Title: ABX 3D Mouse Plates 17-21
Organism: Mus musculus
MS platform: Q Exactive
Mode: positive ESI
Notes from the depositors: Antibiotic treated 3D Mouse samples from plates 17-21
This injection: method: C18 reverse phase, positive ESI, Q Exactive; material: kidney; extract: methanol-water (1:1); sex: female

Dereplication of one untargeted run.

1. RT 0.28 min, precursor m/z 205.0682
85.0285 ; intensité 100 <C4H5O2+>
60.0812 ; intensité 15
205.0683 ; intensité 12 <C6H14NaO6+ precursor>
145.0495 ; intensité 12 <C6H9O4+ loss of H5NaO2>
86.0317 ; intensité 7
144.1019 ; intensité 3
Assignment: [M+Na]+ of C6H14O6: Mannitol, OCC(O)C(O)C(O)C(O)CO, or an isomer much like it.
Candidates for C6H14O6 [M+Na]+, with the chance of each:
- 93% Mannitol, OCC(O)C(O)C(O)C(O)CO
- 7% something else

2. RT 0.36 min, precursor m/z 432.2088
72.0810 ; intensité 100 <C4H10N+>
187.0713 ; intensité 96 <C7H11N2O4+>
201.0874 ; intensité 62 <C8H13N2O4+>
102.0550 ; intensité 53 <C4H8NO2+>
244.0927 ; intensité 52 <C9H14N3O5+>
157.0969 ; intensité 50 <C7H13N2O2+>
159.0764 ; intensité 49 <C6H11N2O3+>
214.1184 ; intensité 46 <C9H16N3O3+>
115.0498 ; intensité 44 <C4H7N2O2+>
129.1021 ; intensité 34 <C6H13N2O+>
343.1615 ; intensité 34 <C14H23N4O6+ loss of C3H7NO2>
141.0658 ; intensité 26 <C6H9N2O2+>
90.0549 ; intensité 12 <C3H8NO2+>
315.1295 ; intensité 11 <C12H19N4O6+>
230.0955 ; intensité 10
84.0445 ; intensité 9 <C4H6NO+>
276.1169 ; intensité 9
315.1641 ; intensité 8
344.0083 ; intensité 8
84.0808 ; intensité 8 <C5H10N+>
300.0088 ; intensité 7
186.1058 ; intensité 7
86.0964 ; intensité 7 <C5H12N+>
173.0927 ; intensité 7 <C7H13N2O3+>
269.1187 ; intensité 7
130.0502 ; intensité 7 <C5H8NO3+>
55.0547 ; intensité 6 <C4H7+>
97.8850 ; intensité 6
228.1032 ; intensité 6
170.0449 ; intensité 6 <C7H8NO4+>
159.8358 ; intensité 6
Assignment: Likely formula C17H29N5O8 ([M+H]+, ion C17H30N5O8+).
Candidates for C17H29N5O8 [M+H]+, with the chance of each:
- 12% CC(NC(=O)C(CCC(=O)O)NC(=O)CNC(=O)CNC(=O)C(N)C(C)C)C(=O)O (in silico)
- 88% something else

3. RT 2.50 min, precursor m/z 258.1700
85.0284 ; intensité 100 <C4H5O2+>
104.1068 ; intensité 28 <C5H14NO+>
225.8864 ; intensité 27
108.0807 ; intensité 26 <C7H10N+>
152.0706 ; intensité 24
258.1706 ; intensité 23 <C13H24NO4+ precursor>
199.0964 ; intensité 22 <C10H15O4+ loss of C3H9N>
207.8756 ; intensité 14
140.0683 ; intensité 10
235.8715 ; intensité 9
115.0754 ; intensité 7 <C6H11O2+>
141.8691 ; intensité 6
81.0699 ; intensité 6 <C6H9+>
208.8220 ; intensité 6
124.8470 ; intensité 5
103.8894 ; intensité 5
Assignment: The ion is C13H24NO4+.

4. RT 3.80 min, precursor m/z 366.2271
334.2005 ; intensité 100 <C19H28NO4+ loss of CH4O>
302.1742 ; intensité 65 <C18H24NO3+ loss of C2H8O2>
274.1796 ; intensité 14 <C17H24NO2+ loss of C3H8O3>
335.2041 ; intensité 12
306.2058 ; intensité 11 <C18H28NO3+ loss of C2H4O2>
366.2308 ; intensité 8 <C20H32NO5+ precursor>
303.1789 ; intensité 4
81.0700 ; intensité 4 <C6H9+>
273.1844 ; intensité 4
119.0854 ; intensité 3
Assignment: Likely formula C20H31NO5 ([M+H]+, ion C20H32NO5+).

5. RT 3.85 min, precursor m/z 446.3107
368.2791 ; intensité 100 <C21H38NO4+ loss of C2H6O3>
276.2321 ; intensité 36
71.0857 ; intensité 26 <C5H11+>
97.1011 ; intensité 23 <C7H13+>
125.0960 ; intensité 21 <C8H13O+>
227.1269 ; intensité 20 <C12H19O4+>
99.0802 ; intensité 17 <C6H11O+>
189.1123 ; intensité 16 <C9H17O4+>
369.2821 ; intensité 11
67.0545 ; intensité 11 <C5H7+>
81.0699 ; intensité 11 <C6H9+>
91.0543 ; intensité 9 <C7H7+>
294.2422 ; intensité 9 <C18H32NO2+>
83.0855 ; intensité 9 <C6H11+>
277.2147 ; intensité 9
93.0699 ; intensité 9 <C7H9+>
109.1014 ; intensité 8 <C8H13+>
95.0852 ; intensité 7 <C7H11+>
79.0543 ; intensité 7 <C6H7+>
253.1820 ; intensité 6
69.0700 ; intensité 5 <C5H9+>
351.2544 ; intensité 5
182.1519 ; intensité 5
133.1006 ; intensité 5 <C10H13+>
242.1761 ; intensité 5
131.0854 ; intensité 5 <C10H11+>
173.1176 ; intensité 5 <C9H17O3+>
149.0609 ; intensité 5
55.0547 ; intensité 5 <C4H7+>
Assignment: The ion is C23H44NO7+. This ion alone may not settle the call.

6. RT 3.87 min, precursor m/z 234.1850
234.1849 ; intensité 100 <C15H24NO+ precursor>
190.1591 ; intensité 20 <C13H20N+ loss of C2H4O>
119.0852 ; intensité 6 <C9H11+>
91.0541 ; intensité 6 <C7H7+>
71.0858 ; intensité 5 <C5H11+>
107.0486 ; intensité 5 <C7H7O+>
93.0696 ; intensité 4 <C7H9+>
157.1012 ; intensité 3 <C12H13+ loss of C3H11NO>
173.9693 ; intensité 3
109.0651 ; intensité 3 <C7H9O+>
95.0854 ; intensité 3 <C7H11+>
105.0702 ; intensité 3 <C8H9+>
81.0338 ; intensité 3 <C5H5O+>
117.0700 ; intensité 3 <C9H9+>
210.9503 ; intensité 3
58.9106 ; intensité 2
107.0861 ; intensité 2 <C8H11+>
Assignment: The ion is C15H24NO+.

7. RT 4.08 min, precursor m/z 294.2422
294.2420 ; intensité 100 <C18H32NO2+ precursor>
276.2318 ; intensité 16 <C18H30NO+ loss of H2O>
93.0696 ; intensité 15 <C7H9+>
95.0855 ; intensité 7 <C7H11+>
71.0858 ; intensité 7 <C5H11+>
81.0700 ; intensité 6 <C6H9+>
151.1120 ; intensité 6 <C10H15O+>
277.2154 ; intensité 5 <C18H29O2+ loss of NH3>
55.0548 ; intensité 5 <C4H7+>
67.0546 ; intensité 5 <C5H7+>
95.0491 ; intensité 5 <C6H7O+>
91.0541 ; intensité 5 <C7H7+>
58.9252 ; intensité 4
107.0852 ; intensité 4 <C8H11+>
275.2005 ; intensité 4
109.1010 ; intensité 4 <C8H13+>
133.1006 ; intensité 4 <C10H13+>
265.2387 ; intensité 4
Assignment: The ion is C18H32NO2+.

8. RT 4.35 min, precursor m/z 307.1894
307.1896 ; intensité 100 <C18H27O4+ precursor>
289.1794 ; intensité 78 <C18H25O3+ loss of H2O>
55.9348 ; intensité 58
72.9372 ; intensité 45
81.0700 ; intensité 33 <C6H9+>
267.0676 ; intensité 32
90.9476 ; intensité 28
91.0541 ; intensité 27 <C7H7+>
79.0543 ; intensité 26 <C6H7+>
119.0855 ; intensité 25 <C9H11+>
67.0545 ; intensité 25 <C5H7+>
95.0490 ; intensité 25 <C6H7O+>
93.0699 ; intensité 23 <C7H9+>
105.0696 ; intensité 22 <C8H9+>
275.2005 ; intensité 15
123.0806 ; intensité 15 <C8H11O+>
135.0804 ; intensité 14 <C9H11O+>
145.1012 ; intensité 14 <C11H13+>
151.1120 ; intensité 13 <C10H15O+>
69.0701 ; intensité 13 <C5H9+>
71.9298 ; intensité 12
107.0854 ; intensité 12 <C8H11+>
183.9819 ; intensité 12
121.0642 ; intensité 12 <C8H9O+>
97.1009 ; intensité 12 <C7H13+>
149.0961 ; intensité 11 <C10H13O+>
109.0647 ; intensité 11 <C7H9O+>
81.0334 ; intensité 11 <C5H5O+>
107.0490 ; intensité 11 <C7H7O+>
159.0805 ; intensité 11 <C11H11O+>
165.9716 ; intensité 11
163.1115 ; intensité 10 <C11H15O+>
147.0802 ; intensité 10 <C10H11O+>
109.1012 ; intensité 9 <C8H13+>
125.0963 ; intensité 9 <C8H13O+>
157.1003 ; intensité 9 <C12H13+>
Assignment: The ion is C18H27O4+.

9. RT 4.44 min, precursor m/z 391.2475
129.0545 ; intensité 100 <C6H9O3+>
299.2000 ; intensité 68 <C20H27O2+ loss of C3H8O3>
117.0698 ; intensité 48 <C9H9+>
391.2496 ; intensité 48 <C23H35O5+ precursor>
201.1273 ; intensité 48 <C14H17O+>
79.0544 ; intensité 46 <C6H7+>
91.0542 ; intensité 44 <C7H7+>
93.0696 ; intensité 44 <C7H9+>
131.0855 ; intensité 43 <C10H11+>
143.0853 ; intensité 43 <C11H11+>
107.0494 ; intensité 41 <C7H7O+>
95.0856 ; intensité 40 <C7H11+>
145.1013 ; intensité 40 <C11H13+>
81.0700 ; intensité 40 <C6H9+>
67.0545 ; intensité 40 <C5H7+>
129.0698 ; intensité 38 <C10H9+>
57.0340 ; intensité 24 <C3H5O+>
55.0184 ; intensité 23 <C3H3O+>
215.1430 ; intensité 23 <C15H19O+>
169.1011 ; intensité 22 <C13H13+>
107.0855 ; intensité 22 <C8H11+>
105.0698 ; intensité 22 <C8H9+>
187.1122 ; intensité 22 <C13H15O+>
281.1891 ; intensité 21 <C20H25O+>
109.0649 ; intensité 20 <C7H9O+>
119.0855 ; intensité 20 <C9H11+>
97.0648 ; intensité 20 <C6H9O+>
69.0701 ; intensité 19 <C5H9+>
71.0858 ; intensité 19 <C5H11+>
173.0960 ; intensité 19 <C12H13O+>
95.0491 ; intensité 18 <C6H7O+>
183.1166 ; intensité 18 <C14H15+>
159.1167 ; intensité 18 <C12H15+>
157.1013 ; intensité 18 <C12H13+>
133.1010 ; intensité 17 <C10H13+>
83.0495 ; intensité 16 <C5H7O+>
Assignment: Best ion formula, uncertain: C23H35O5+.
Candidates, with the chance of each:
- 7% CCCCCC(O)C=CC1C=CC(=O)C1CC=CCCCC(=O)OC(CO)CO as [M+H-H2O]+
- 4% CCCCCC(O)C=CC1C2CC(OO2)C1CC=CCCCC(=O)OCC(O)CO as [M+H-2H2O]+
- 4% CCCCCC(O)C=CC1C(=O)C=CC1CC=CCCCC(=O)OC(CO)CO as [M+H-H2O]+
- 85% something else

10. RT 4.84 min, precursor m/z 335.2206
335.2196 ; intensité 100 <C20H31O4+ precursor>
201.1630 ; intensité 52 <C15H21+>
129.0545 ; intensité 37 <C6H9O3+>
81.0701 ; intensité 36 <C6H9+>
93.0697 ; intensité 35 <C7H9+>
79.0542 ; intensité 35 <C6H7+>
131.0854 ; intensité 33 <C10H11+>
317.2112 ; intensité 33 <C20H29O3+ loss of H2O>
145.1011 ; intensité 30 <C11H13+>
117.0695 ; intensité 28 <C9H9+>
243.1743 ; intensité 28 <C17H23O+ loss of C3H8O3>
105.0696 ; intensité 23 <C8H9+>
87.0436 ; intensité 23 <C4H7O2+>
245.1897 ; intensité 16 <C17H25O+ loss of C3H6O3>
95.0853 ; intensité 15 <C7H11+>
67.0545 ; intensité 15 <C5H7+>
71.0858 ; intensité 14 <C5H11+>
203.1803 ; intensité 14 <C15H23+>
119.0855 ; intensité 13 <C9H11+>
107.0856 ; intensité 13 <C8H11+>
169.1013 ; intensité 13 <C13H13+>
151.1120 ; intensité 13 <C10H15O+>
173.0955 ; intensité 12 <C12H13O+>
159.1165 ; intensité 12 <C12H15+>
273.1840 ; intensité 12 <C18H25O2+ loss of C2H6O2>
191.1428 ; intensité 12 <C13H19O+>
57.0339 ; intensité 11 <C3H5O+>
121.1010 ; intensité 10 <C9H13+>
107.0488 ; intensité 10 <C7H7O+>
215.1795 ; intensité 10 <C16H23+>
91.0541 ; intensité 10 <C7H7+>
135.1166 ; intensité 9 <C10H15+>
161.1328 ; intensité 9 <C12H17+>
109.1010 ; intensité 9 <C8H13+>
261.1837 ; intensité 8
257.1906 ; intensité 8 <C18H25O+ loss of C2H6O3>
Assignment: The ion is C20H31O4+.

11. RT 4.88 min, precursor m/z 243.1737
243.1747 ; intensité 100 <C17H23O+ precursor>
159.0801 ; intensité 53 <C11H11O+ loss of C6H12>
81.0697 ; intensité 46 <C6H9+>
225.1642 ; intensité 23 <C17H21+ loss of H2O>
119.0856 ; intensité 22 <C9H11+>
169.1015 ; intensité 13 <C13H13+ loss of C4H10O>
67.0545 ; intensité 12 <C5H7+>
57.0339 ; intensité 11 <C3H5O+>
196.1697 ; intensité 11
149.0121 ; intensité 9
135.0798 ; intensité 9 <C9H11O+>
183.1175 ; intensité 8 <C14H15+ loss of C3H8O>
159.1169 ; intensité 8 <C12H15+ loss of C5H8O>
133.1013 ; intensité 8 <C10H13+>
105.0695 ; intensité 7 <C8H9+>
145.1009 ; intensité 7 <C11H13+ loss of C6H10O>
161.0960 ; intensité 7 <C11H13O+ loss of C6H10>
95.0851 ; intensité 7 <C7H11+>
81.0658 ; intensité 7
93.0696 ; intensité 5 <C7H9+>
55.0546 ; intensité 5 <C4H7+>
Assignment: The ion is C17H23O+.

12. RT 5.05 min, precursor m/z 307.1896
151.1117 ; intensité 100 <C10H15O+>
307.1889 ; intensité 73 <C18H27O4+ precursor>
289.1793 ; intensité 69 <C18H25O3+ loss of H2O>
83.0493 ; intensité 53 <C5H7O+>
275.2007 ; intensité 37
95.0491 ; intensité 36 <C6H7O+>
95.0856 ; intensité 34 <C7H11+>
67.0546 ; intensité 30 <C5H7+>
81.0699 ; intensité 30 <C6H9+>
105.0696 ; intensité 27 <C8H9+>
93.0697 ; intensité 26 <C7H9+>
133.1013 ; intensité 25 <C10H13+>
137.0960 ; intensité 24 <C9H13O+>
79.0544 ; intensité 24 <C6H7+>
123.0802 ; intensité 24 <C8H11O+>
107.0852 ; intensité 23 <C8H11+>
71.0858 ; intensité 22
109.1014 ; intensité 22 <C8H13+>
119.0856 ; intensité 22 <C9H11+>
99.0803 ; intensité 21
135.0804 ; intensité 20 <C9H11O+>
55.0547 ; intensité 20 <C4H7+>
163.1120 ; intensité 19 <C11H15O+>
149.0959 ; intensité 18 <C10H13O+>
69.0703 ; intensité 18 <C5H9+>
83.0856 ; intensité 18 <C6H11+>
91.0544 ; intensité 18 <C7H7+>
121.1010 ; intensité 16 <C9H13+>
177.1272 ; intensité 16 <C12H17O+>
271.1697 ; intensité 16 <C18H23O2+ loss of 2 H2O>
161.0959 ; intensité 15 <C11H13O+>
163.0752 ; intensité 15
131.0858 ; intensité 14 <C10H11+>
121.0647 ; intensité 13 <C8H9O+>
81.0336 ; intensité 12
151.0753 ; intensité 11
Assignment: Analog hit: FA 18:2;O3 | [M+H-H2O]+ | delta -4.0313 | -H4. That gives C18H27O4+. Treat the relationship as a lead only.

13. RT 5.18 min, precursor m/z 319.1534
197.0807 ; intensité 100 <C10H13O4+>
135.0805 ; intensité 73 <C9H11O+>
235.0959 ; intensité 56 <C13H15O4+ loss of C5H8O>
237.1121 ; intensité 56 <C13H17O4+ loss of C5H6O>
261.1118 ; intensité 49 <C15H17O4+ loss of C3H6O>
319.1558 ; intensité 40 <C18H23O5+ precursor>
109.0646 ; intensité 31 <C7H9O+>
229.0858 ; intensité 29 <C14H13O3+ loss of C4H10O2>
205.0862 ; intensité 25 <C12H13O3+>
95.0856 ; intensité 25 <C7H11+>
291.1226 ; intensité 24 <C16H19O5+ loss of C2H4>
259.1326 ; intensité 23 <C16H19O3+ loss of C2H4O2>
111.0804 ; intensité 20 <C7H11O+>
81.0702 ; intensité 19 <C6H9+>
107.0855 ; intensité 14 <C8H11+>
245.1171 ; intensité 13 <C15H17O3+ loss of C3H6O2>
301.2159 ; intensité 13
93.0697 ; intensité 13 <C7H9+>
221.0811 ; intensité 12 <C12H13O4+ loss of C6H10O>
79.0543 ; intensité 12 <C6H7+>
287.1625 ; intensité 12
129.0694 ; intensité 12 <C10H9+>
149.0959 ; intensité 11 <C10H13O+>
119.0853 ; intensité 11 <C9H11+>
301.1429 ; intensité 10 <C18H21O4+ loss of H2O>
183.0645 ; intensité 9 <C9H11O4+>
145.1016 ; intensité 9 <C11H13+>
181.1010 ; intensité 9 <C14H13+>
259.0966 ; intensité 8 <C15H15O4+ loss of C3H8O>
99.0807 ; intensité 8 <C6H11O+>
287.1291 ; intensité 8
67.0544 ; intensité 8 <C5H7+>
227.1062 ; intensité 8 <C15H15O2+ loss of C3H8O3>
105.0697 ; intensité 8 <C8H9+>
203.1062 ; intensité 8 <C13H15O2+>
159.1177 ; intensité 7 <C12H15+>
Assignment: Likely formula C18H22O5 ([M+H]+, ion C18H23O5+).

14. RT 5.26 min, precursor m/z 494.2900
353.2675 ; intensité 100 <C21H37O4+>
279.2321 ; intensité 39 <C18H31O2+>
81.0699 ; intensité 26 <C6H9+>
95.0853 ; intensité 25 <C7H11+>
67.0544 ; intensité 23 <C5H7+>
169.1218 ; intensité 22 <C10H17O2+>
69.0700 ; intensité 12 <C5H9+>
62.0605 ; intensité 12 <C2H8NO+>
109.1009 ; intensité 11 <C8H13+>
57.0704 ; intensité 10 <C4H9+>
153.1270 ; intensité 10 <C10H17O+>
127.1115 ; intensité 9 <C8H15O+>
354.2679 ; intensité 8
183.1384 ; intensité 8 <C11H19O2+>
251.2376 ; intensité 8 <C17H31O+>
433.2338 ; intensité 7 <C21H38O7P+ loss of C2H7NO>
135.1171 ; intensité 7 <C10H15+>
155.0103 ; intensité 7 <C3H8O5P+>
243.1584 ; intensité 6 <C13H23O4+>
410.4572 ; intensité 6
272.9377 ; intensité 6
121.1005 ; intensité 6 <C9H13+>
123.1169 ; intensité 6 <C9H15+>
98.9837 ; intensité 6 <H4O4P+>
261.2204 ; intensité 6 <C18H29O+>
83.0854 ; intensité 5 <C6H11+>
181.1583 ; intensité 5 <C12H21O+>
Assignment: Lipid PE 18:1 (C23H44NO8P, [M+H]+); chains and positions are not fixed.

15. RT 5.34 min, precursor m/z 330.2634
189.1118 ; intensité 100 <C9H17O4+>
125.0960 ; intensité 87 <C8H13O+>
97.1012 ; intensité 65 <C7H13+>
277.2155 ; intensité 47 <C18H29O2+ loss of 2 H2O + NH3>
171.1012 ; intensité 25 <C9H15O3+>
83.0857 ; intensité 23 <C6H11+>
107.0856 ; intensité 19 <C8H11+>
67.0545 ; intensité 18 <C5H7+>
55.0547 ; intensité 15 <C4H7+>
93.0700 ; intensité 14 <C7H9+>
131.0860 ; intensité 10 <C10H11+>
299.2003 ; intensité 9
79.0544 ; intensité 9 <C6H7+>
81.0701 ; intensité 9 <C6H9+>
135.0807 ; intensité 8 <C9H11O+>
69.0702 ; intensité 7 <C5H9+>
163.0749 ; intensité 7 <C10H11O2+>
91.0543 ; intensité 7 <C7H7+>
145.1012 ; intensité 6 <C11H13+>
71.0860 ; intensité 6 <C5H11+>
109.1015 ; intensité 6 <C8H13+>
133.1007 ; intensité 6 <C10H13+>
121.1010 ; intensité 5 <C9H13+>
187.1487 ; intensité 5
117.0703 ; intensité 5 <C9H9+>
169.1003 ; intensité 5 <C13H13+>
147.0806 ; intensité 5 <C10H11O+>
151.1119 ; intensité 5 <C10H15O+>
190.1144 ; intensité 5
192.7810 ; intensité 4
99.0804 ; intensité 4 <C6H11O+>
225.8881 ; intensité 4
119.0850 ; intensité 4 <C9H11+>
253.1557 ; intensité 4
107.0496 ; intensité 4 <C7H7O+>
239.1792 ; intensité 4
Assignment: The ion is C18H36NO4+.

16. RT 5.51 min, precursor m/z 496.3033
355.2844 ; intensité 100 <C21H39O4+>
81.0700 ; intensité 50 <C6H9+>
62.0604 ; intensité 44 <C2H8NO+>
95.0854 ; intensité 39 <C7H11+>
109.1012 ; intensité 35 <C8H13+>
263.2370 ; intensité 27 <C18H31O+>
83.0856 ; intensité 26 <C6H11+>
57.0704 ; intensité 23 <C4H9+>
155.0106 ; intensité 22 <C3H8O5P+>
337.2727 ; intensité 22 <C21H37O3+>
435.2531 ; intensité 21
69.0700 ; intensité 20 <C5H9+>
121.1003 ; intensité 16 <C9H13+>
245.2260 ; intensité 11 <C18H29+>
98.9840 ; intensité 11 <H4O4P+>
71.0857 ; intensité 11 <C5H11+>
67.0545 ; intensité 11 <C5H7+>
213.1488 ; intensité 10 <C12H21O3+>
123.1169 ; intensité 10 <C9H15+>
97.1012 ; intensité 9 <C7H13+>
93.0701 ; intensité 8 <C7H9+>
356.2877 ; intensité 7
299.2553 ; intensité 6
149.1331 ; intensité 6 <C11H17+>
184.0728 ; intensité 6 <C5H15NO4P+>
216.0643 ; intensité 6
141.1276 ; intensité 6 <C9H17O+>
107.0856 ; intensité 6 <C8H11+>
306.2791 ; intensité 6 <C20H36NO+>
111.0802 ; intensité 6 <C7H11O+>
109.9434 ; intensité 5
55.0546 ; intensité 4 <C4H7+>
Assignment: The ion is C23H47NO8P+.

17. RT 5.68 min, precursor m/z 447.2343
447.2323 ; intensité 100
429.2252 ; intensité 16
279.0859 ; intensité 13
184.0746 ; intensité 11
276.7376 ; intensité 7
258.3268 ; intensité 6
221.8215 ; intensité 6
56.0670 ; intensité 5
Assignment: Unassigned.

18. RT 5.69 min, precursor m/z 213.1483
81.0700 ; intensité 100 <C6H9+>
93.0699 ; intensité 92 <C7H9+>
67.0545 ; intensité 91 <C5H7+>
149.1325 ; intensité 56 <C11H17+ loss of CH2O2 + H2O>
56.0500 ; intensité 49
194.1539 ; intensité 48
79.0544 ; intensité 38 <C6H7+>
121.1011 ; intensité 34 <C9H13+ loss of C3H8O3>
83.0858 ; intensité 31 <C6H11+>
107.0854 ; intensité 31 <C8H11+>
95.0857 ; intensité 31 <C7H11+>
69.0701 ; intensité 31 <C5H9+>
129.0698 ; intensité 29 <C10H9+ loss of C2H12O3>
149.9400 ; intensité 28
97.0648 ; intensité 26 <C6H9O+>
81.0337 ; intensité 25 <C5H5O+>
55.0547 ; intensité 25 <C4H7+>
135.1171 ; intensité 24 <C10H15+ loss of C2H6O3>
171.1173 ; intensité 24
159.1175 ; intensité 14 <C12H15+ loss of 3 H2O>
91.0543 ; intensité 14 <C7H7+>
133.1010 ; intensité 13 <C10H13+ loss of C2H8O3>
95.0492 ; intensité 12 <C6H7O+>
82.0370 ; intensité 12
131.0851 ; intensité 12 <C10H11+ loss of C2H10O3>
143.0852 ; intensité 12 <C11H11+ loss of CH10O3>
117.0701 ; intensité 11 <C9H9+ loss of C3H12O3>
169.1012 ; intensité 11
109.1014 ; intensité 11 <C8H13+>
157.1015 ; intensité 11
83.0494 ; intensité 10 <C5H7O+>
145.1009 ; intensité 10 <C11H13+ loss of CH8O3>
111.0802 ; intensité 9 <C7H11O+>
57.0340 ; intensité 9 <C3H5O+>
88.0759 ; intensité 9
177.1285 ; intensité 8
Assignment: The ion is C12H21O3+.
Candidates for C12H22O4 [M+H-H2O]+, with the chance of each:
- 13% Dodecanedioic acid, O=C(O)CCCCCCCCCCC(=O)O
- 87% something else
